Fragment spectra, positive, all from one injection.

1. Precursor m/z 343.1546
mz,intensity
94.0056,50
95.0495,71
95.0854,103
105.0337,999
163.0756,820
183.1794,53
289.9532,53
Composition C20H23O5+; not identified further. Likely class: Benzene and substituted derivatives. (p = 1.00). RT = 366 s.
Annotated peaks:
  163.0756: C10H11O2+
  105.0337: C7H5O+
  95.0854: C7H11+
  95.0495: C6H7O+

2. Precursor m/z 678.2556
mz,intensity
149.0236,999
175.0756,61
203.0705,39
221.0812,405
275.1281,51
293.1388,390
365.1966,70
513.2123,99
Likely formula C36H36O12 ([M+NH4]+, ion C36H40NO12+). (p = 0.96). RT = 394 s.
Annotated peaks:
  513.2123: C28H33O9+
  365.1966: C20H29O6+
  293.1388: C16H21O5+
  275.1281: C16H19O4+
  221.0812: C12H13O4+
  175.0756: C11H11O2+
  149.0236: C8H5O3+
Possible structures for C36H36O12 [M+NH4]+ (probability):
  O=C1OCCCCOC(=O)c2ccc(cc2)C(=O)OCCCCOC(=O)c2ccc(cc2)C(=O)OCCCCOC(=O)c2ccc1cc2: 0.10
  not listed: 0.90

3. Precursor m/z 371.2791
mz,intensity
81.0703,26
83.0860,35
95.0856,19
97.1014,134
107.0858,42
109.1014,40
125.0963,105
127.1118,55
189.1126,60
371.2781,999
Tentative composition C21H39O5+. (p = 0.87). RT = 378 s.
Annotated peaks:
  371.2781: C21H39O5+ precursor
  189.1126: C9H17O4+
  127.1118: C8H15O+
  109.1014: C8H13+
  107.0858: C8H11+
  97.1014: C7H13+
  95.0856: C7H11+
  83.0860: C6H11+
  81.0703: C6H9+

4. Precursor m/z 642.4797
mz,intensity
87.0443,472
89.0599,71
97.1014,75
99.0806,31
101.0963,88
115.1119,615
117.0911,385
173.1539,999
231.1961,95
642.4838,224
Likely formula C32H64O11 ([M+NH4]+, ion C32H68NO11+). (p = 0.92). RT = 428 s.
Annotated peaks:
  642.4838: C32H68NO11+ precursor
  231.1961: C13H27O3+
  173.1539: C10H21O2+
  117.0911: C6H13O2+
  115.1119: C7H15O+
  101.0963: C6H13O+
  97.1014: C7H13+
  89.0599: C4H9O2+
  87.0443: C4H7O2+

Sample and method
Organism listed for the study: Homo sapiens
Mass spectrometer: Q Exactive
Study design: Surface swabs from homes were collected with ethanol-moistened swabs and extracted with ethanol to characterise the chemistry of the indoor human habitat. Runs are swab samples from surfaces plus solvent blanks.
Extract: ethanol
Setting: house
Material: surface swab
Study: Homechem LCMS data
